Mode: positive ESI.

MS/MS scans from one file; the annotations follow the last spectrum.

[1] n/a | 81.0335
81.0334 999 precursor
53.0388 547 C4H5+ loss of CO
[2] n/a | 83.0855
55.0546 999 C4H7+ loss of C2H4
71.0293 516
80.0345 51
83.0856 48 precursor
53.0387 35
[3] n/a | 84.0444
84.0444 999 precursor
56.0497 363 C3H6N+ loss of CO
61.8904 17
57.0336 16 C3H5O+ loss of HCN
[4] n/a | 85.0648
85.0648 999 precursor
57.0702 696 C4H9+ loss of CO
67.0543 516 C5H7+ loss of H2O
56.9651 148
57.0338 116 C3H5O+ loss of C2H4
55.0545 72 C4H7+ loss of CH2O
76.9786 54
68.0746 26
[5] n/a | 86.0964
69.0699 999 C5H9+ loss of NH3
86.0963 921 precursor
57.0575 159
69.9220 135
58.0653 58 C3H8N+ loss of C2H4
56.0496 25
65.9920 22
[6] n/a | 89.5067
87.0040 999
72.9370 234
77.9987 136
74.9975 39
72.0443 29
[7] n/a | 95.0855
95.0856 999 precursor
67.0545 834 C5H7+ loss of C2H4
55.0546 178 C4H7+ loss of C3H4
93.0701 143
87.9068 23
[8] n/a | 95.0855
95.0856 999 precursor
67.0544 590 C5H7+ loss of C2H4
55.0546 190 C4H7+ loss of C3H4
93.0698 148
53.9394 36
65.0387 33 C5H5+ loss of C2H6
91.9997 28
[9] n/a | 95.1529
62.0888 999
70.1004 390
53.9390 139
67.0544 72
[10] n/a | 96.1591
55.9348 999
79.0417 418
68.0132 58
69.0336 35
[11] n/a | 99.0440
71.0491 999 C4H7O+ loss of CO
99.0438 431 precursor
57.9350 313
80.9450 210
58.0653 143
69.9806 96
88.0042 63
83.0855 43
70.9110 43
67.0573 29
58.9283 25
[12] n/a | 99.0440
69.0334 999 C4H5O+ loss of CH2O
70.0950 205
88.0043 142
99.0438 114 precursor
57.9348 108
71.0492 102 C4H7O+ loss of CO
97.0095 83
58.0654 36
80.9446 36
60.0729 33
[13] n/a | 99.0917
58.0654 999 C3H8N+ loss of C2H3N
58.0290 79
99.0915 65 precursor
[14] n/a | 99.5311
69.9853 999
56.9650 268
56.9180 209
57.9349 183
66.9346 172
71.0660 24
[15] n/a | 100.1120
83.0855 999 C6H11+ loss of NH3
55.0546 717 C4H7+ loss of C2H7N
100.1120 352 precursor
70.8913 40
69.9759 34
59.9306 28
[16] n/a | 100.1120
83.0854 999 C6H11+ loss of NH3
55.0545 816 C4H7+ loss of C2H7N
100.1119 340 precursor
88.0040 86
69.9800 74
59.0493 68
83.0491 31
58.0289 25
[17] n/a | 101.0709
59.0606 999 C2H7N2+ loss of C2H2O
55.0545 579
59.0494 287 C3H7O+ loss of CH2N2
83.0489 122
58.0652 43 C3H8N+ loss of HNCO
58.0289 41 C2H4NO+ loss of C2H5N
101.0710 29 precursor
[18] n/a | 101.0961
55.0545 999 C4H7+ loss of C2H6O
59.0495 346 C3H7O+ loss of C3H6
83.0491 170
59.9307 58
56.9650 31
84.0890 28
95.9253 28
57.0701 28
50.0281 24
87.9602 23

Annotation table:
1 (81.0335): The ion is C5H5O+.
2 (83.0855): The ion is C6H11+.
Chance of each structure for C6H12O [M+H-H2O]+: 3-Hexen-1-ol, CCC=CCCO: 0.37; 1-hexen-3-ol, C=CC(O)CCC: 0.08; Cyclohexanol, OC1CCCCC1: 0.06; none of these: 0.49
3 (84.0444): Likely formula C4H5NO ([M+H]+, ion C4H6NO+).
Chance of each structure for C4H5NO [M+H]+: allyl isocyanate, C=CCN=C=O: 0.22; 3-methylideneazetidin-2-one, C=C1CNC1=O: 0.04; 3-ethenylaziridin-2-one, C=CC1NC1=O: 0.03; none of these: 0.71
4 (85.0648): The ion is C5H9O+.
Chance of each structure: 3-Hydroxy-2-pentanone, CCC(O)C(C)=O as [M+H-H2O]+: 0.16; 3-Methyl-2-butenal, CC(C)=CC=O as [M+H]+: 0.03; Ethyl vinyl ketone, C=CC(=O)CC as [M+H]+: 0.03; pent-3-en-2-one, CC=CC(C)=O as [M+H]+: 0.03; none of these: 0.75
5 (86.0964): Likely formula C5H11N ([M+H]+, ion C5H12N+).
6 (89.5067): Not annotated.
7 (95.0855): The ion is C7H11+.
8 (95.0855): The ion is C7H11+.
Chance of each structure for C7H12O [M+H-H2O]+: 2E,4Z-Heptadien-1-ol, CCC=CC=CCO: 0.13; none of these: 0.87
9 (95.1529): Unknown.
10 (96.1591): No confident match or formula.
11 (99.0440): The ion is C5H7O2+.
Chance of each structure for C5H8O3 [M+H-H2O]+: Levulinic acid, CC(=O)CCC(=O)O: 0.11; none of these: 0.89
12 (99.0440): The ion is C5H7O2+.
13 (99.0917): The ion is C5H11N2+.
14 (99.5311): No annotation.
15 (100.1120): The ion is C6H14N+. Likely class: Organonitrogen compounds.
16 (100.1120): The ion is C6H14N+. Likely class: Organonitrogen compounds.
17 (101.0709): Likely formula C4H8N2O ([M+H]+, ion C4H9N2O+).
Chance of each structure for C4H8N2O [M+H]+: N'-ethenylacetohydrazide, C=CNNC(C)=O: 0.11; none of these: 0.89
18 (101.0961): Likely formula C6H12O ([M+H]+, ion C6H13O+).
Chance of each structure for C6H12O [M+H]+: 3-Hexen-1-ol, CCC=CCCO: 0.27; 1-hexen-3-ol, C=CC(O)CCC: 0.07; Methyl isobutyl ketone, CC(=O)CC(C)C: 0.06; 3-Methyl-1-penten-3-ol, C=CC(C)(O)CC: 0.05; none of these: 0.55
